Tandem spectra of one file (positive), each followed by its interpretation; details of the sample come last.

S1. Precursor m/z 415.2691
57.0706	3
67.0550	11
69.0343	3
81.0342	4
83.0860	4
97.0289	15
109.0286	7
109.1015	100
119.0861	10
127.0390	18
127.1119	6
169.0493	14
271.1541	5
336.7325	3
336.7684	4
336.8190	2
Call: Composition C22H39O7+; not identified further. (p = 0.95). Elutes at 0.0 min.
Peak formulas, by exact mass: 67.0550 C5H7+; 83.0860 C6H11+; 97.0289 C5H5O2+; 109.0286 C6H5O2+; 109.1015 C8H13+; 119.0861 C9H11+; 127.0390 C6H7O3+; 127.1119 C8H15O+; 169.0493 C8H9O4+; 271.1541 C14H23O5+ loss of C8H16O2

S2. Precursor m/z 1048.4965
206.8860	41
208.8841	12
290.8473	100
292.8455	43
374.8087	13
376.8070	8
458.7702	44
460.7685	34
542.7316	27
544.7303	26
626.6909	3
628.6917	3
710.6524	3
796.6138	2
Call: Not annotated. Elutes at 1.8 min.

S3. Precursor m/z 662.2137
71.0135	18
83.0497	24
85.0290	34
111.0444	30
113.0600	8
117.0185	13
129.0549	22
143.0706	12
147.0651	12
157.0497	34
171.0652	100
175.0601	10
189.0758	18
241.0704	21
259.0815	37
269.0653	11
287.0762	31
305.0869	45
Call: Likely formula C24H36O20 ([M+NH4]+, ion C24H40NO20+). Class: Organooxygen compounds. (p = 0.93). Elutes at 1.9 min.
Peak formulas, by exact mass: 71.0135 C3H3O2+; 83.0497 C5H7O+; 85.0290 C4H5O2+; 111.0444 C6H7O2+; 113.0600 C6H9O2+; 117.0185 C4H5O4+; 129.0549 C6H9O3+; 143.0706 C7H11O3+; 147.0651 C6H11O4+; 157.0497 C7H9O4+; 171.0652 C8H11O4+; 175.0601 C7H11O5+; 189.0758 C8H13O5+; 259.0815 C11H15O7+; 305.0869 C12H17O9+

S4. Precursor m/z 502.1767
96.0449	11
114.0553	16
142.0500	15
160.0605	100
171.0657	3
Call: Composition C18H32NO15+; not identified further. Class: Organooxygen compounds. (p = 0.96). Elutes at 1.9 min.
Peak formulas, by exact mass: 96.0449 C5H6NO+; 114.0553 C5H8NO2+; 142.0500 C6H8NO3+; 160.0605 C6H10NO4+

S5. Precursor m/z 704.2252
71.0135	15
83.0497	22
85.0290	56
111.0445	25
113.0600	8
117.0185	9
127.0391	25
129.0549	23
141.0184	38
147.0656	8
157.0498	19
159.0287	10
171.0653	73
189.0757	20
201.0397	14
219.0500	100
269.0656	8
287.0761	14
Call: Likely formula C26H38O21 ([M+NH4]+, ion C26H42NO21+). Class: Organooxygen compounds. (p = 0.97). Elutes at 1.9 min.
Peak formulas, by exact mass: 71.0135 C3H3O2+; 83.0497 C5H7O+; 85.0290 C4H5O2+; 111.0445 C6H7O2+; 113.0600 C6H9O2+; 117.0185 C4H5O4+; 127.0391 C6H7O3+; 129.0549 C6H9O3+; 141.0184 C6H5O4+; 147.0656 C6H11O4+; 157.0498 C7H9O4+; 159.0287 C6H7O5+; 171.0653 C8H11O4+; 189.0757 C8H13O5+; 201.0397 C8H9O6+; 219.0500 C8H11O7+

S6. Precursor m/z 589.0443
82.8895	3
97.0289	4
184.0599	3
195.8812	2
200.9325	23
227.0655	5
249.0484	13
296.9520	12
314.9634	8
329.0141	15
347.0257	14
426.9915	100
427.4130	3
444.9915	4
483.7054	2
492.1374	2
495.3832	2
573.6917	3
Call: Putatively Uridine diphosphate glucose (C15H24N2O17P2, [M+Na]+): C1(O)C(CO)OC(OP(=O)(O)OP(=O)(O)OCC2OC(n3ccc(=O)[nH]c3=O)C(O)C2O)C(O)C1O No standard was run, so an isomer is possible. Class: Nucleosides, nucleotides, and analogues / Pyrimidine nucleotides. Elutes at 2.1 min.
Peak formulas, by exact mass: 97.0289 C5H5O2+; 227.0655 C7H12N2NaO5+

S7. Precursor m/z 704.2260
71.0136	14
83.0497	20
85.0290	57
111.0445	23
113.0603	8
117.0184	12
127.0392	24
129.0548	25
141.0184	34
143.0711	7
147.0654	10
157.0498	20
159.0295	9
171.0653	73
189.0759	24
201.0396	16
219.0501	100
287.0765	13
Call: Likely formula C26H38O21 ([M+NH4]+, ion C26H42NO21+). Class: Organooxygen compounds. (p = 0.97). Elutes at 2.3 min.
Peak formulas, by exact mass: 71.0136 C3H3O2+; 83.0497 C5H7O+; 85.0290 C4H5O2+; 111.0445 C6H7O2+; 113.0603 C6H9O2+; 117.0184 C4H5O4+; 127.0392 C6H7O3+; 129.0548 C6H9O3+; 141.0184 C6H5O4+; 143.0711 C7H11O3+; 147.0654 C6H11O4+; 157.0498 C7H9O4+; 159.0295 C6H7O5+; 171.0653 C8H11O4+; 189.0759 C8H13O5+; 201.0396 C8H9O6+; 219.0501 C8H11O7+; 287.0765 C12H15O8+

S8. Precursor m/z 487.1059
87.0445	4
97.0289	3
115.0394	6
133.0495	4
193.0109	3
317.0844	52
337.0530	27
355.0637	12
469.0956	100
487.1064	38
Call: Likely formula C18H24O14 ([M+Na]+, ion C18H24NaO14+). (p = 0.96). Elutes at 2.5 min.
Peak formulas, by exact mass: 87.0445 C4H7O2+; 115.0394 C5H7O3+; 133.0495 C5H9O4+; 469.0956 C18H22NaO13+ loss of H2O; 487.1064 precursor

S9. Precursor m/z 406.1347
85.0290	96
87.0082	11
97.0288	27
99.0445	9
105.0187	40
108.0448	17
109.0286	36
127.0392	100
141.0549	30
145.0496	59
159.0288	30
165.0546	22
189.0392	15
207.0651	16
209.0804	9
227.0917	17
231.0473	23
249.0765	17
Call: Likely formula C16H20O11 ([M+NH4]+, ion C16H24NO11+). Class: Organooxygen compounds. (p = 0.98). Elutes at 2.8 min.
Structure candidates for C16H20O11 [M+NH4]+, most likely first: 13% COc1cc(OC2OC(COC(=O)CC(=O)O)C(O)C(O)C2O)ccc1O (in silico); 87% none of these
Peak formulas, by exact mass: 85.0290 C4H5O2+; 87.0082 C3H3O3+; 97.0288 C5H5O2+; 99.0445 C5H7O2+; 105.0187 C3H5O4+; 109.0286 C6H5O2+; 127.0392 C6H7O3+; 141.0549 C7H9O3+; 145.0496 C6H9O4+; 159.0288 C6H7O5+; 165.0546 C9H9O3+; 189.0392 C7H9O6+; 207.0651 C11H11O4+ loss of C5H13NO7; 227.0917 C11H15O5+ loss of C5H9NO6; 249.0765 C13H13O5+ loss of C3H11NO6

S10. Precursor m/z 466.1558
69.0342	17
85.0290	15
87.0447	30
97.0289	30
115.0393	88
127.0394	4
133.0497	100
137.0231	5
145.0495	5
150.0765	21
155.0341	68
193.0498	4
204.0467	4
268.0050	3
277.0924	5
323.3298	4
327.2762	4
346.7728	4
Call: Composition C18H28NO13+; not identified further. (p = 1.00). Elutes at 3.1 min.
Peak formulas, by exact mass: 69.0342 C4H5O+; 85.0290 C4H5O2+; 87.0447 C4H7O2+; 97.0289 C5H5O2+; 115.0393 C5H7O3+; 127.0394 C6H7O3+; 133.0497 C5H9O4+; 137.0231 C7H5O3+; 145.0495 C6H9O4+; 150.0765 C5H12NO4+; 155.0341 C7H7O4+; 277.0924 C11H17O8+ loss of C7H11NO5

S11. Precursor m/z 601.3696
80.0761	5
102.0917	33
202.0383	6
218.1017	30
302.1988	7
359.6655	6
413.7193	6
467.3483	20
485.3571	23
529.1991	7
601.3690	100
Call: Unassigned. Elutes at 3.1 min.

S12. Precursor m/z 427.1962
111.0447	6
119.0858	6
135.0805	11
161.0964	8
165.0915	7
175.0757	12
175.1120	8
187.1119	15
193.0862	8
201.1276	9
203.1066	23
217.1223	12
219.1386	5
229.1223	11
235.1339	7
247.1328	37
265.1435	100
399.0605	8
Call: Likely formula C21H30O9 ([M+H]+, ion C21H31O9+). (p = 0.92). Elutes at 3.3 min.
Peak formulas, by exact mass: 111.0447 C6H7O2+; 119.0858 C9H11+; 135.0805 C9H11O+; 161.0964 C11H13O+; 165.0915 C10H13O2+; 175.0757 C11H11O2+; 175.1120 C12H15O+; 187.1119 C13H15O+; 193.0862 C11H13O3+; 201.1276 C14H17O+; 203.1066 C13H15O2+; 217.1223 C14H17O2+; 219.1386 C14H19O2+; 229.1223 C15H17O2+ loss of C6H14O7; 235.1339 C14H19O3+ loss of C7H12O6; 247.1328 C15H19O3+ loss of C6H12O6; 265.1435 C15H21O4+ loss of C6H10O5

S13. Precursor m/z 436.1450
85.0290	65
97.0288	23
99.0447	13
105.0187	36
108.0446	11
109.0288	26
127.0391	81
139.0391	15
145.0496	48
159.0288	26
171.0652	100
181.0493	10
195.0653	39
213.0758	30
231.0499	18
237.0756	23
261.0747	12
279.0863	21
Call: Likely formula C17H22O12 ([M+NH4]+, ion C17H26NO12+). Class: Organooxygen compounds. (p = 0.99). Elutes at 3.4 min.
Structure candidates for C17H22O12 [M+NH4]+, most likely first: 20% COc1cc(OC2OC(COC(=O)CC(=O)O)C(O)C(O)C2O)cc(OC)c1O (in silico); 80% none of these
Peak formulas, by exact mass: 85.0290 C4H5O2+; 97.0288 C5H5O2+; 99.0447 C5H7O2+; 105.0187 C3H5O4+; 109.0288 C6H5O2+; 127.0391 C6H7O3+; 139.0391 C7H7O3+; 145.0496 C6H9O4+; 159.0288 C6H7O5+; 171.0652 C8H11O4+; 181.0493 C9H9O4+; 195.0653 C10H11O4+; 213.0758 C10H13O5+; 231.0499 C9H11O7+

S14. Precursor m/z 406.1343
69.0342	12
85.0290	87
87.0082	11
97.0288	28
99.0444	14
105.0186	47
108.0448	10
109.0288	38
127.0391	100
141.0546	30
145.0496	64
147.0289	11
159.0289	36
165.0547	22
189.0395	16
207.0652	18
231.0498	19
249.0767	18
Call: Likely formula C16H20O11 ([M+NH4]+, ion C16H24NO11+). Class: Organooxygen compounds. (p = 0.99). Elutes at 3.4 min.
Structure candidates for C16H20O11 [M+NH4]+, most likely first: 13% COc1cc(OC2OC(COC(=O)CC(=O)O)C(O)C(O)C2O)ccc1O (in silico); 87% none of these
Peak formulas, by exact mass: 69.0342 C4H5O+; 85.0290 C4H5O2+; 87.0082 C3H3O3+; 97.0288 C5H5O2+; 99.0444 C5H7O2+; 105.0186 C3H5O4+; 109.0288 C6H5O2+; 127.0391 C6H7O3+; 141.0546 C7H9O3+; 145.0496 C6H9O4+; 147.0289 C5H7O5+; 159.0289 C6H7O5+; 165.0547 C9H9O3+; 189.0395 C7H9O6+; 207.0652 C11H11O4+ loss of C5H13NO7; 231.0498 C9H11O7+ loss of C7H13NO4; 249.0767 C13H13O5+ loss of C3H11NO6

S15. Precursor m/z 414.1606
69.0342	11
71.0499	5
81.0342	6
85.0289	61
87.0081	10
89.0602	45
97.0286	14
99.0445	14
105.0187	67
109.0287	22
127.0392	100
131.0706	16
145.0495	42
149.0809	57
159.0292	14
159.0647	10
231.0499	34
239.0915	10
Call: Likely formula C15H24O12 ([M+NH4]+, ion C15H28NO12+). (p = 0.96). Elutes at 3.5 min.
Peak formulas, by exact mass: 69.0342 C4H5O+; 71.0499 C4H7O+; 81.0342 C5H5O+; 85.0289 C4H5O2+; 87.0081 C3H3O3+; 89.0602 C4H9O2+; 97.0286 C5H5O2+; 99.0445 C5H7O2+; 105.0187 C3H5O4+; 109.0287 C6H5O2+; 127.0392 C6H7O3+; 131.0706 C6H11O3+; 145.0495 C6H9O4+; 149.0809 C6H13O4+; 159.0292 C6H7O5+; 239.0915 C12H15O5+ loss of C3H13NO7

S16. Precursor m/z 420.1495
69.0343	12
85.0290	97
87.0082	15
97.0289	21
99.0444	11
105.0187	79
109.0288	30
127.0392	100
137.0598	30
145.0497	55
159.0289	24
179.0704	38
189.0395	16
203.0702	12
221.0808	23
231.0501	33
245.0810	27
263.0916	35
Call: Likely formula C17H22O11 ([M+NH4]+, ion C17H26NO11+). (p = 1.00). Elutes at 3.6 min.
Structure candidates for C17H22O11 [M+NH4]+, most likely first: 13% O=C(O)CC(=O)OCC1OC(OCCc2ccc(O)c(O)c2)C(O)C(O)C1O (in silico); 87% none of these
Peak formulas, by exact mass: 69.0343 C4H5O+; 85.0290 C4H5O2+; 87.0082 C3H3O3+; 97.0289 C5H5O2+; 99.0444 C5H7O2+; 105.0187 C3H5O4+; 109.0288 C6H5O2+; 127.0392 C6H7O3+; 137.0598 C8H9O2+; 145.0497 C6H9O4+; 159.0289 C6H7O5+; 179.0704 C10H11O3+; 189.0395 C7H9O6+; 203.0702 C12H11O3+; 221.0808 C12H13O4+ loss of C5H13NO7; 231.0501 C9H11O7+ loss of C8H15NO4; 245.0810 C14H13O4+ loss of C3H13NO7; 263.0916 C14H15O5+ loss of C3H11NO6

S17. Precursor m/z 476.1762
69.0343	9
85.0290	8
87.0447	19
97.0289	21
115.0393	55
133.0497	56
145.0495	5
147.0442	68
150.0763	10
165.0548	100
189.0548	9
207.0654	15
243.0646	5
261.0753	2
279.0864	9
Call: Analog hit: a known compound | O=C(O)CCc1cc2ccoc2cc1OC1OC(COC2OCC(O)(CO)C2O)C(O)C(O)C1O | [M+NH4]+ | delta -42.0106 | -C2H2O. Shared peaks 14, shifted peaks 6. That gives C20H26O12 ([M+NH4]+). The link is tentative. Elutes at 3.6 min.
Peak formulas, by exact mass: 69.0343 C4H5O+; 85.0290 C4H5O2+; 87.0447 C4H7O2+; 97.0289 C5H5O2+; 115.0393 C5H7O3+; 133.0497 C5H9O4+; 145.0495 C6H9O4+; 147.0442 C9H7O2+; 150.0763 C5H12NO4+; 165.0548 C9H9O3+; 189.0548 C11H9O3+; 207.0654 C11H11O4+; 279.0864 C14H15O6+ loss of C6H15NO6

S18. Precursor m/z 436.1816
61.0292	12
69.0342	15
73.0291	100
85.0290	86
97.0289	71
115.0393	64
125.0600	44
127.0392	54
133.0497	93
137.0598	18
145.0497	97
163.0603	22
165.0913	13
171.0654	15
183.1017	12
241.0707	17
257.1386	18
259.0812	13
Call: Level 3: related to the [M+NH4]+ ion of Glucopyranoside, 2-phenylethyl 2-O-beta-D-xylopyranosyl-, OCC1OC(OCCc2ccccc2)C(OC2OCC(O)C(O)C2O)C(O)C1O, with +O -CH2 (+1.9793 Da). (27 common, 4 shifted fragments) That gives C18H26O11 ([M+NH4]+). The scaffold is a hypothesis. Elutes at 3.7 min.
Peak formulas, by exact mass: 61.0292 C2H5O2+; 69.0342 C4H5O+; 73.0291 C3H5O2+; 85.0290 C4H5O2+; 97.0289 C5H5O2+; 115.0393 C5H7O3+; 127.0392 C6H7O3+; 133.0497 C5H9O4+; 145.0497 C6H9O4+; 163.0603 C6H11O5+; 241.0707 C11H13O6+ loss of C7H17NO5; 259.0812 C11H15O7+ loss of C7H15NO4

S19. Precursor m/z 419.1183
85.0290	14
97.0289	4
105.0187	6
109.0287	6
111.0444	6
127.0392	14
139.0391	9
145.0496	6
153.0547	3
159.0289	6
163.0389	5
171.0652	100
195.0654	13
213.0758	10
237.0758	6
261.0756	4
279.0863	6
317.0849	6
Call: Likely formula C17H22O12 ([M+H]+, ion C17H23O12+). Class: Organooxygen compounds. (p = 0.99). Elutes at 3.8 min.
Structure candidates for C17H22O12 [M+H]+, most likely first: 13% COc1cc(OC2OC(COC(=O)CC(=O)O)C(O)C(O)C2O)cc(OC)c1O (in silico); 6% COc1cc(OC2OC(COC(=O)CC(=O)O)C(O)C(O)C2O)cc(O)c1OC (in silico); 81% none of these
Peak formulas, by exact mass: 85.0290 C4H5O2+; 97.0289 C5H5O2+; 105.0187 C3H5O4+; 109.0287 C6H5O2+; 111.0444 C6H7O2+; 127.0392 C6H7O3+; 139.0391 C7H7O3+; 145.0496 C6H9O4+; 159.0289 C6H7O5+; 163.0389 C9H7O3+; 171.0652 C8H11O4+; 195.0654 C10H11O4+; 213.0758 C10H13O5+; 237.0758 C12H13O5+ loss of C5H10O7

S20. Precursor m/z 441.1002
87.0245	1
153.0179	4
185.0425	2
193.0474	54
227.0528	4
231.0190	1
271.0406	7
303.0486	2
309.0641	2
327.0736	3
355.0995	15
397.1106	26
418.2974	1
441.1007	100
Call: Likely formula C17H22O12 ([M+Na]+, ion C17H22NaO12+). Class: Organooxygen compounds. (p = 0.94). Elutes at 3.8 min.
Structure candidates for C17H22O12 [M+Na]+, most likely first: 13% COc1cc(O)cc(OC)c1OC1OC(COC(=O)CC(=O)O)C(O)C(O)C1O (in silico); 11% COc1cc(OC2OC(COC(=O)CC(=O)O)C(O)C(O)C2O)cc(OC)c1O (in silico); 76% none of these
Peak formulas, by exact mass: 153.0179 C7H5O4+; 193.0474 C8H10NaO4+; 227.0528 C8H12NaO6+; 303.0486 C13H12NaO7+ loss of C4H10O5; 441.1007 precursor

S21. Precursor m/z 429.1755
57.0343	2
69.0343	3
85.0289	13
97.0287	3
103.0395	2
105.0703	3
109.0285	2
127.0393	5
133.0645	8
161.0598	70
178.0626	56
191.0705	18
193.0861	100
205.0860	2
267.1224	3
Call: Composition C20H29O10+; not identified further. (p = 1.00). Elutes at 3.8 min.
Structure candidates for C20H30O11 [M+H-H2O]+, most likely first: 12% COc1cc(C=CCO)cc(OC)c1OC(CO)COC1OC(CO)C(O)C(O)C1O; 88% none of these
Peak formulas, by exact mass: 85.0289 C4H5O2+; 127.0393 C6H7O3+; 133.0645 C9H9O+; 161.0598 C10H9O2+; 178.0626 C10H10O3+•; 191.0705 C11H11O3+; 193.0861 C11H13O3+

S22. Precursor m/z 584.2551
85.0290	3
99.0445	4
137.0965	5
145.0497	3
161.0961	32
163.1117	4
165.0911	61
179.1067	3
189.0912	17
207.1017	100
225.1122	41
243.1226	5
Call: Likely formula C24H38O15 ([M+NH4]+, ion C24H42NO15+). (p = 0.99). Elutes at 3.8 min.
Peak formulas, by exact mass: 137.0965 C9H13O+; 161.0961 C11H13O+; 163.1117 C11H15O+; 165.0911 C10H13O2+; 189.0912 C12H13O2+; 207.1017 C12H15O3+; 225.1122 C12H17O4+; 243.1226 C12H19O5+

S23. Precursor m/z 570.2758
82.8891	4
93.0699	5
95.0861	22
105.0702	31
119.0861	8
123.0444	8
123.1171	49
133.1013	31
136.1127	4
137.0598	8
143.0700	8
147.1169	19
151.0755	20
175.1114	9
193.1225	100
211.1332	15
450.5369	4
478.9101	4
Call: Best ion formula, uncertain: C24H44NO14+. (p = 0.89). Elutes at 3.9 min.
Structure candidates for C24H40O14 [M+NH4]+, most likely first: 13% CCCCCCC=CC(CC(=O)OC1C(OC2OC(CO)C(O)C(O)C2O)OC(CO)C(O)C1O)C(=O)O; 87% none of these
Peak formulas, by exact mass: 93.0699 C7H9+; 95.0861 C7H11+; 105.0702 C8H9+; 119.0861 C9H11+; 123.0444 C7H7O2+; 123.1171 C9H15+; 133.1013 C10H13+; 137.0598 C8H9O2+; 143.0700 C7H11O3+; 147.1169 C11H15+; 151.0755 C9H11O2+; 175.1114 C12H15O+; 193.1225 C12H17O2+; 211.1332 C12H19O3+

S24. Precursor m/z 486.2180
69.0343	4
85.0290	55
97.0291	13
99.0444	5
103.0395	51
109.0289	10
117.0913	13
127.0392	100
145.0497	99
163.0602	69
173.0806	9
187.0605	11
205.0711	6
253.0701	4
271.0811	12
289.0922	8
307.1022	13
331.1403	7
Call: Likely formula C19H32O13 ([M+NH4]+, ion C19H36NO13+). (p = 0.99). Elutes at 3.9 min.
Peak formulas, by exact mass: 85.0290 C4H5O2+; 97.0291 C5H5O2+; 99.0444 C5H7O2+; 103.0395 C4H7O3+; 109.0289 C6H5O2+; 117.0913 C6H13O2+; 127.0392 C6H7O3+; 145.0497 C6H9O4+; 163.0602 C6H11O5+; 173.0806 C8H13O4+; 187.0605 C8H11O5+; 205.0711 C8H13O6+

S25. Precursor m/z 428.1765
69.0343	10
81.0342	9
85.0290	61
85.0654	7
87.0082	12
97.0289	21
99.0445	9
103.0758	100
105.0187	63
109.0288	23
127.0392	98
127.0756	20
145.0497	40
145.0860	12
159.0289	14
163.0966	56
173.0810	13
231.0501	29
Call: Likely formula C16H26O12 ([M+NH4]+, ion C16H30NO12+). (p = 0.98). Elutes at 4.0 min.
Peak formulas, by exact mass: 69.0343 C4H5O+; 81.0342 C5H5O+; 85.0290 C4H5O2+; 85.0654 C5H9O+; 87.0082 C3H3O3+; 97.0289 C5H5O2+; 99.0445 C5H7O2+; 103.0758 C5H11O2+; 105.0187 C3H5O4+; 109.0288 C6H5O2+; 127.0392 C6H7O3+; 127.0756 C7H11O2+; 145.0497 C6H9O4+; 145.0860 C7H13O3+; 159.0289 C6H7O5+; 163.0966 C7H15O4+; 173.0810 C8H13O4+; 231.0501 C9H11O7+ loss of C7H19NO5

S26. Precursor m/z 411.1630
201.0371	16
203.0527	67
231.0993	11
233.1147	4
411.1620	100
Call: Likely formula C18H28O9 ([M+Na]+, ion C18H28NaO9+). (p = 0.99). Elutes at 4.0 min.
Peak formulas, by exact mass: 201.0371 C6H10NaO6+; 203.0527 C6H12NaO6+; 231.0993 C12H16NaO3+ loss of C6H12O6; 233.1147 C12H18NaO3+ loss of C6H10O6; 411.1620 precursor

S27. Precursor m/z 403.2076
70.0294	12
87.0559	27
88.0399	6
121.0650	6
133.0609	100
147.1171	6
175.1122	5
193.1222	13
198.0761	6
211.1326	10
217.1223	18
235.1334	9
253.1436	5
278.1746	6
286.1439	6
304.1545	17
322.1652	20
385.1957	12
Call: Likely formula C18H30N2O8 ([M+H]+, ion C18H31N2O8+). (p = 0.92). Elutes at 4.3 min.
Peak formulas, by exact mass: 70.0294 C3H4NO+; 87.0559 C3H7N2O+; 88.0399 C3H6NO2+; 121.0650 C8H9O+; 133.0609 C4H9N2O3+; 147.1171 C11H15+; 175.1122 C12H15O+; 193.1222 C12H17O2+; 198.0761 C9H12NO4+; 217.1223 C14H17O2+ loss of C4H14N2O6; 235.1334 C14H19O3+ loss of C4H12N2O5; 253.1436 C14H21O4+ loss of C4H10N2O4; 286.1439 C17H20NO3+ loss of CH11NO5; 304.1545 C17H22NO4+ loss of CH9NO4; 322.1652 C17H24NO5+ loss of CH7NO3

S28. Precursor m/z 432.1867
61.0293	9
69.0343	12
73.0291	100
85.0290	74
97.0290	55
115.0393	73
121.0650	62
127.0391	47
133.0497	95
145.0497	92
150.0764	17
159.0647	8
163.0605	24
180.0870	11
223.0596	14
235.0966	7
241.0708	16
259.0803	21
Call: Likely formula C19H26O10 ([M+NH4]+, ion C19H30NO10+). (p = 0.97). Elutes at 4.3 min.
Structure candidates for C19H26O10 [M+NH4]+, most likely first: 18% Ptelatoside A, C=Cc1ccc(OC2OC(COC3OCC(O)C(O)C3O)C(O)C(O)C2O)cc1; 10% C=Cc1ccc(OC2OC(COC3OCC(O)(CO)C3O)C(O)C(O)C2O)cc1; 72% none of these
Peak formulas, by exact mass: 61.0293 C2H5O2+; 69.0343 C4H5O+; 73.0291 C3H5O2+; 85.0290 C4H5O2+; 97.0290 C5H5O2+; 115.0393 C5H7O3+; 121.0650 C8H9O+; 127.0391 C6H7O3+; 133.0497 C5H9O4+; 145.0497 C6H9O4+; 150.0764 C5H12NO4+; 163.0605 C6H11O5+; 180.0870 C6H14NO5+; 235.0966 C13H15O4+ loss of C6H15NO6; 241.0708 C11H13O6+ loss of C8H17NO4

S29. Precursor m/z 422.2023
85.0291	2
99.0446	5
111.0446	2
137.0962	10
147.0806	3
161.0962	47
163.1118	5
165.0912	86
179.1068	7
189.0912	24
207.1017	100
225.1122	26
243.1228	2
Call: Likely formula C18H28O10 ([M+NH4]+, ion C18H32NO10+). (p = 0.99). Elutes at 4.4 min.
Structure candidates for C18H28O10 [M+NH4]+, most likely first: 6% CC(=CC=CCC(C)C(O)CC(=O)O)C(=O)OC1OC(CO)C(O)C(O)C1O; 4% CC(=CC=CCC(C)C(CC(=O)O)OC1OC(CO)C(O)C(O)C1O)C(=O)O; 90% none of these
Peak formulas, by exact mass: 99.0446 C5H7O2+; 137.0962 C9H13O+; 161.0962 C11H13O+; 163.1118 C11H15O+; 165.0912 C10H13O2+; 179.1068 C11H15O2+; 189.0912 C12H13O2+; 207.1017 C12H15O3+; 225.1122 C12H17O4+ loss of C6H15NO6

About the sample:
Species: Cercis canadensis
Mass spectrometer: Orbitrap Fusion
Sample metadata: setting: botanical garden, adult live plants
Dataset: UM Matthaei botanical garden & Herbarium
